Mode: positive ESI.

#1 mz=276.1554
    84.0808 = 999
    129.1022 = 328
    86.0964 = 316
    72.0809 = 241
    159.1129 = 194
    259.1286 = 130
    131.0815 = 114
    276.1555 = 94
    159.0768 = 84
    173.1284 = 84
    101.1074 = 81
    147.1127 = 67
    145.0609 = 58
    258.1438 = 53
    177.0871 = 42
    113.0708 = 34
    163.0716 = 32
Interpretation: C11H22N3O5+; most likely C11H21N3O5 as [M+H]+. No structure assigned. Estimated probability 0.98. Retention time: 98 s.
Peak assignments: 72.0809 = C4H10N+; 84.0808 = C5H10N+; 86.0964 = C5H12N+; 101.1074 = C5H13N2+; 129.1022 = C6H13N2O+; 131.0815 = C5H11N2O2+; 145.0609 = C5H9N2O3+; 147.1127 = C6H15N2O2+; 159.0768 = C6H11N2O3+; 159.1129 = C7H15N2O2+; 173.1284 = C8H17N2O2+; 177.0871 = C6H13N2O4+; 259.1286 = C11H19N2O5+; 276.1555 = C11H22N3O5+ precursor

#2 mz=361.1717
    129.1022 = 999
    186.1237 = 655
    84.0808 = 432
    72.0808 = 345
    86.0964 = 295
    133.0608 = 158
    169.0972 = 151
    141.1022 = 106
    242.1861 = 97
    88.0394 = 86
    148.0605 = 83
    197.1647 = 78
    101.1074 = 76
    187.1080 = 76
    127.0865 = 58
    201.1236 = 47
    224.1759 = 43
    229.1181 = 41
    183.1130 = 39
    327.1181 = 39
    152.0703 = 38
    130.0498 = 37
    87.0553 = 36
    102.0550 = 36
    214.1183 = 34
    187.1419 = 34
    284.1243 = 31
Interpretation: C14H25N4O7+; most likely C14H24N4O7 as [M+H]+. No structure assigned. Estimated probability 0.99. Retention time: 99 s.
Peak assignments: 72.0808 = C4H10N+; 84.0808 = C5H10N+; 86.0964 = C5H12N+; 88.0394 = C3H6NO2+; 101.1074 = C5H13N2+; 127.0865 = C6H11N2O+; 129.1022 = C6H13N2O+; 133.0608 = C4H9N2O3+; 141.1022 = C7H13N2O+; 148.0605 = C5H10NO4+; 169.0972 = C8H13N2O2+; 186.1237 = C8H16N3O2+; 187.1080 = C8H15N2O3+; 197.1647 = C11H21N2O+; 201.1236 = C9H17N2O3+; 224.1759 = C12H22N3O+; 229.1181 = C10H17N2O4+; 242.1861 = C12H24N3O2+

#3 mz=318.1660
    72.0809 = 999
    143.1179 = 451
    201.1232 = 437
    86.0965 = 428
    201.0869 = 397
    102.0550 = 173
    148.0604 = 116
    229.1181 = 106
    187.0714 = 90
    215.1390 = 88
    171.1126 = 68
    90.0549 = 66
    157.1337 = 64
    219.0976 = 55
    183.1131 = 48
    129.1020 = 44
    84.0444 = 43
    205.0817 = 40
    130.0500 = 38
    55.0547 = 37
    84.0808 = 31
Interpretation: C13H24N3O6+; most likely C13H23N3O6 as [M+H]+. No structure assigned. Class: Polypeptides. Estimated probability 0.99. Retention time: 100 s.
Peak assignments: 72.0809 = C4H10N+; 84.0444 = C4H6NO+; 86.0965 = C5H12N+; 90.0549 = C3H8NO2+; 102.0550 = C4H8NO2+; 129.1020 = C6H13N2O+; 143.1179 = C7H15N2O+; 148.0604 = C5H10NO4+; 157.1337 = C8H17N2O+; 171.1126 = C8H15N2O2+; 183.1131 = C9H15N2O2+; 187.0714 = C7H11N2O4+; 201.0869 = C8H13N2O4+; 201.1232 = C9H17N2O3+; 215.1390 = C10H19N2O3+; 219.0976 = C8H15N2O5+; 229.1181 = C10H17N2O4+
Possible structures for C13H23N3O6 [M+H]+ (probability): Val-Ala-Glu, CC(NC(=O)C(N)C(C)C)C(=O)NC(CCC(=O)O)C(=O)O (0.18); other (0.82)

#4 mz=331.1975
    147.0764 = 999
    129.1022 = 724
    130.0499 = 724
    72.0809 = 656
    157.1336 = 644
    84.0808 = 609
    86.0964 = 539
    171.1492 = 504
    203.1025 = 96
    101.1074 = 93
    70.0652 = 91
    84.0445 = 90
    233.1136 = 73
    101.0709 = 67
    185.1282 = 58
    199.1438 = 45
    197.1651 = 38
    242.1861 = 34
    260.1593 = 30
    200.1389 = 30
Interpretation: C14H27N4O5+; most likely C14H26N4O5 as [M+H]+. No structure assigned. Estimated probability 0.98. Retention time: 100 s.
Peak assignments: 70.0652 = C4H8N+; 72.0809 = C4H10N+; 84.0445 = C4H6NO+; 84.0808 = C5H10N+; 86.0964 = C5H12N+; 101.0709 = C4H9N2O+; 101.1074 = C5H13N2+; 129.1022 = C6H13N2O+; 130.0499 = C5H8NO3+; 147.0764 = C5H11N2O3+; 157.1336 = C8H17N2O+; 171.1492 = C9H19N2O+; 185.1282 = C9H17N2O2+; 199.1438 = C10H19N2O2+; 203.1025 = C8H15N2O4+; 233.1136 = C9H17N2O5+

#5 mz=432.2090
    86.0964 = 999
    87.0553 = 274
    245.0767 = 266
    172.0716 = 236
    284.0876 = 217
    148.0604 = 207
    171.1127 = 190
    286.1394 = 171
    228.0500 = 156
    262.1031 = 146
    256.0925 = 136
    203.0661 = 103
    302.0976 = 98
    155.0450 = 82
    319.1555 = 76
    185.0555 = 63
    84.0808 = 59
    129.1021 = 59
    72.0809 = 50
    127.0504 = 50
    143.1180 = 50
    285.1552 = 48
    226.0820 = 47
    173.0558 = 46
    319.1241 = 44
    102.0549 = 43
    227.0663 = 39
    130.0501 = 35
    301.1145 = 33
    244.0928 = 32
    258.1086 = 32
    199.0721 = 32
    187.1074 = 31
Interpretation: C17H30N5O8+; most likely C17H29N5O8 as [M+H]+. No structure assigned. Estimated probability 0.97. Retention time: 101 s.
Peak assignments: 72.0809 = C4H10N+; 84.0808 = C5H10N+; 86.0964 = C5H12N+; 87.0553 = C3H7N2O+; 102.0549 = C4H8NO2+; 127.0504 = C5H7N2O2+; 129.1021 = C6H13N2O+; 143.1180 = C7H15N2O+; 148.0604 = C5H10NO4+; 155.0450 = C6H7N2O3+; 171.1127 = C8H15N2O2+; 172.0716 = C6H10N3O3+; 173.0558 = C6H9N2O4+; 185.0555 = C7H9N2O4+; 203.0661 = C7H11N2O5+; 226.0820 = C9H12N3O4+; 228.0500 = C9H10NO6+; 245.0767 = C9H13N2O6+; 256.0925 = C10H14N3O5+; 262.1031 = C9H16N3O6+; 284.0876 = C11H14N3O6+; 286.1394 = C12H20N3O5+; 302.0976 = C11H16N3O7+; 319.1241 = C11H19N4O7+
Possible structures for C17H29N5O8 [M+H]+ (probability): CCC(C)C(N)C(=O)NCC(=O)NC(CC(N)=O)C(=O)NC(CCC(=O)O)C(=O)O (in silico) (0.10); other (0.90)

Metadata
Source given for the study: Mammalia
Mass spectrometer: Q Exactive
Sample metadata: material: in vitro digested food; method: LC-MS/MS, Q Exactive, DDA; extract: 50% methanol
Data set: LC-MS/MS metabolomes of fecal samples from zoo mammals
